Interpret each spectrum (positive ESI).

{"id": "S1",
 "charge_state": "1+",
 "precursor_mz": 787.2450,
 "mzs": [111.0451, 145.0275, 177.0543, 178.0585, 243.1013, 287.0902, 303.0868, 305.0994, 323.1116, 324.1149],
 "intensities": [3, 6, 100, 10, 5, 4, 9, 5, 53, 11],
 "ion": ["", "C9H5O2+", "C10H9O3+", "", "C15H15O3+", "", "C16H15O6+", "", "C16H19O7+", ""]}
ID: Ion formula C38H43O18+; adduct and structure open. Likely class: Flavonoids. It comes off at 4.9 min.

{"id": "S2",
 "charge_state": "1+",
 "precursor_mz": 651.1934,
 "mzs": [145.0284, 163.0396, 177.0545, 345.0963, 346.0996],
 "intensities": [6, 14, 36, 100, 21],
 "ion": ["C9H5O2+", "C9H7O3+", "C10H9O3+", "C18H17O7+", ""]}
ID: Ion formula C30H35O16+; adduct and structure open. Likely class: Flavonoids. It comes off at 4.9 min.

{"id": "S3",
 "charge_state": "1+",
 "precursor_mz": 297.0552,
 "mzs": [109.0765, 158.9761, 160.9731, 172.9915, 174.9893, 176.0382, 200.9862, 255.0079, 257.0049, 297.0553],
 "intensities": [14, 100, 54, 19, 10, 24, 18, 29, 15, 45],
 "ion": ["C6H9N2+", "C7H5Cl2+", "", "C8H7Cl2+", "", "C11H9Cl+•", "C9H7Cl2O+ loss of C5H8N2", "C11H9Cl2N2O+ loss of C3H6", "", "C14H15Cl2N2O+ (precursor)"]}
ID: Level 2: imazalil | C14H14Cl2N2O | [M+H]+ | C=CCOC(Cn1ccnc1)c1ccc(Cl)cc1Cl. Compound class: Benzenoids > Benzene and substituted derivatives. It comes off at 4.9 min.

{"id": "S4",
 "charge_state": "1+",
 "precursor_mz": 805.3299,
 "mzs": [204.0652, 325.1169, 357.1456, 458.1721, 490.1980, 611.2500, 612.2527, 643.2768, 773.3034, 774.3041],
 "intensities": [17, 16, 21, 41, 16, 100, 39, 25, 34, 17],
 "ion": ["C11H10NO3+", "C15H19NO7+•", "C19H21N2O5+", "C26H24N3O5+", "C27H28N3O6+", "", "", "C35H39N4O8+", "C40H45N4O12+ loss of CH4O", ""]}
ID: C41H48N4O13, [M+H]+: Ep-PxB-5 or an isomer (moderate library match). C=CC1=C(C)C(=Cc2[nH]c(C3c4[nH]c(Cc5[nH]c(C=O)c(C)c5CCOC5OC(CO)C(O)C(O)C5O)c(C)c4C(=O)C3C(=O)OC)c(CCC(=O)O)c2C)NC1=O. It comes off at 5.0 min.

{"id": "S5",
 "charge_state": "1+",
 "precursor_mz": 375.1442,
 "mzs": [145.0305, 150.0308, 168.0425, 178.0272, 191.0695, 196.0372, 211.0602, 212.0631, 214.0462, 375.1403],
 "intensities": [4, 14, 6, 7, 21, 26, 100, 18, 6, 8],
 "ion": ["", "C8H6O3+•", "", "", "C11H11O3+", "C9H8O5+•", "C10H11O5+", "", "", "C20H23O7+ (precursor)"]}
ID: Likely formula C20H22O7 ([M+H]+, ion C20H23O7+). It comes off at 5.1 min.

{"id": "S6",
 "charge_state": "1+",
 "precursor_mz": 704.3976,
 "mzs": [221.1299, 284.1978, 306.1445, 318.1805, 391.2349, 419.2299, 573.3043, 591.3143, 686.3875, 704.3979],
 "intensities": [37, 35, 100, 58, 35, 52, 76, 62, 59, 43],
 "ion": ["", "C14H26N3O3+", "C15H20N3O4+", "C17H24N3O3+", "C20H31N4O4+", "C21H31N4O5+", "", "C28H43N6O8+", "C34H52N7O8+ loss of H2O", "C34H54N7O9+ (precursor)"]}
ID: Likely formula C34H53N7O9 ([M+H]+, ion C34H54N7O9+). Likely class: Carboxylic acids and derivatives. It comes off at 5.2 min.

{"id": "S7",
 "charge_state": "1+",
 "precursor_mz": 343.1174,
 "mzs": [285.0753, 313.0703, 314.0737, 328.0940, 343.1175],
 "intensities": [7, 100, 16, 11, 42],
 "ion": ["C16H13O5+ loss of C3H6O", "C17H13O6+ loss of C2H6", "", "C18H16O6+•", "C19H19O6+ (precursor)"]}
ID: Level 2: 6-Demethoxytangeretin | C19H18O6 | [M+H]+ | O(C)c1ccc(-c2cc(=O)c3c(OC)cc(OC)c(OC)c3o2)cc1. (Phenylpropanoids and polyketides > Flavonoids). It comes off at 5.5 min.

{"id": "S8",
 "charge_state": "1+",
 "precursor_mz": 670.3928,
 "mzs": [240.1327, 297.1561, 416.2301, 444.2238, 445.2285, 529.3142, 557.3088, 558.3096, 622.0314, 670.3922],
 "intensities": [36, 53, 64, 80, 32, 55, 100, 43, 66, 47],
 "ion": ["", "C13H21N4O4+", "C21H30N5O4+", "C22H30N5O5+", "", "", "C28H41N6O6+", "", "", "C34H52N7O7+ (precursor)"]}
ID: Likely formula C34H51N7O7 ([M+H]+, ion C34H52N7O7+). Likely class: Carboxylic acids and derivatives. It comes off at 5.6 min.

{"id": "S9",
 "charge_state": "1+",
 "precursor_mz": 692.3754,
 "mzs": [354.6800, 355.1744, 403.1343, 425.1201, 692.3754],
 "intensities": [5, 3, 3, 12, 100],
 "ion": ["", "", "C15H20N6NaO6+", "C19H17N6O6+", "C34H51N7NaO7+ (precursor)"]}
ID: Likely formula C34H51N7O7 ([M+Na]+, ion C34H51N7NaO7+). Likely class: Carboxylic acids and derivatives. Another ion of the same compound would help confirm this. It comes off at 5.7 min.

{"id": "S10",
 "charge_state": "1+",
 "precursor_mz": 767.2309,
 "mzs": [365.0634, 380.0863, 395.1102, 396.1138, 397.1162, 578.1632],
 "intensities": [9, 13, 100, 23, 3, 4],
 "ion": ["C18H14NaO7+", "C19H17NaO7+•", "C20H20NaO7+", "", "", ""]}
ID: Ion formula C40H40NaO14+; adduct and structure open. Likely class: Flavonoids. It comes off at 6.1 min.

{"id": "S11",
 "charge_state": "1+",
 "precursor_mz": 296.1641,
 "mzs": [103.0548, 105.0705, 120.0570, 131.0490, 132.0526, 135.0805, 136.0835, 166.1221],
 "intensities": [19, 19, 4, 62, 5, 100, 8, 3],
 "ion": ["C8H7+", "C8H9+", "", "C9H7O+", "", "C9H11O+", "", ""]}
ID: Ion formula C19H22NO2+; adduct and structure open. Likely class: Cinnamic acids and derivatives. It comes off at 6.1 min.

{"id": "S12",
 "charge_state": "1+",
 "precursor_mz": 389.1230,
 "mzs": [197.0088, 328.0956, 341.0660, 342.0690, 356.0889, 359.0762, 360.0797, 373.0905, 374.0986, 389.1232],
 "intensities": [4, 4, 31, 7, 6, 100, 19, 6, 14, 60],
 "ion": ["C8H5O6+", "", "C18H13O7+ loss of C2H8O", "", "", "C18H15O8+ loss of C2H6", "", "C19H17O8+ loss of CH4", "C19H18O8+•", "C20H21O8+ (precursor)"]}
ID: Putatively 5-Demethylnobiletin (C20H20O8, [M+H]+): COc1ccc(-c2cc(=O)c3c(O)c(OC)c(OC)c(OC)c3o2)cc1OC. (Phenylpropanoids and polyketides > Flavonoids). It comes off at 6.3 min.

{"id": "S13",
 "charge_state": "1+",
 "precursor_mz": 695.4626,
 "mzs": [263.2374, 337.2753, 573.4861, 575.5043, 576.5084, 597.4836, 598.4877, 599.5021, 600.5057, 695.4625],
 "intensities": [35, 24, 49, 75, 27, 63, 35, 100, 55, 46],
 "ion": ["C18H31O+", "C21H37O3+", "C35H66NaO4+", "", "", "C37H66NaO4+ loss of H3PO4", "", "C37H68NaO4+ loss of HO4P", "", "C37H69NaO8P+ (precursor)"]}
ID: Likely formula C37H69O8P ([M+Na]+, ion C37H69NaO8P+). Likely class: Glycerophospholipids. It comes off at 10.4 min.

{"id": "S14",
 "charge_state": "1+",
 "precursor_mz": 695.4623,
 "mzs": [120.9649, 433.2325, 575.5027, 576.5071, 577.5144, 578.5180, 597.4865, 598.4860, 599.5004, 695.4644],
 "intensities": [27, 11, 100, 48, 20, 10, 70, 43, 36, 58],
 "ion": ["", "C19H39NaO7P+", "C35H68NaO4+", "", "", "", "C37H66NaO4+ loss of H3PO4", "", "C37H68NaO4+ loss of HO4P", "C37H69NaO8P+ (precursor)"]}
ID: Likely formula C37H69O8P ([M+Na]+, ion C37H69NaO8P+). Likely class: Glycerophospholipids. It comes off at 13.1 min.

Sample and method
Source given for the study: food metagenome
Mass spectrometer: maXis
Extract: ethanol-water (19:1)
Food category: food_source_plant
Method: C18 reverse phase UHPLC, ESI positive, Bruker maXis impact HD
Setting: solid material, frozen
Material: Orange_peel
Study: GFOP - Food - Beverage - Data set 1
Tags: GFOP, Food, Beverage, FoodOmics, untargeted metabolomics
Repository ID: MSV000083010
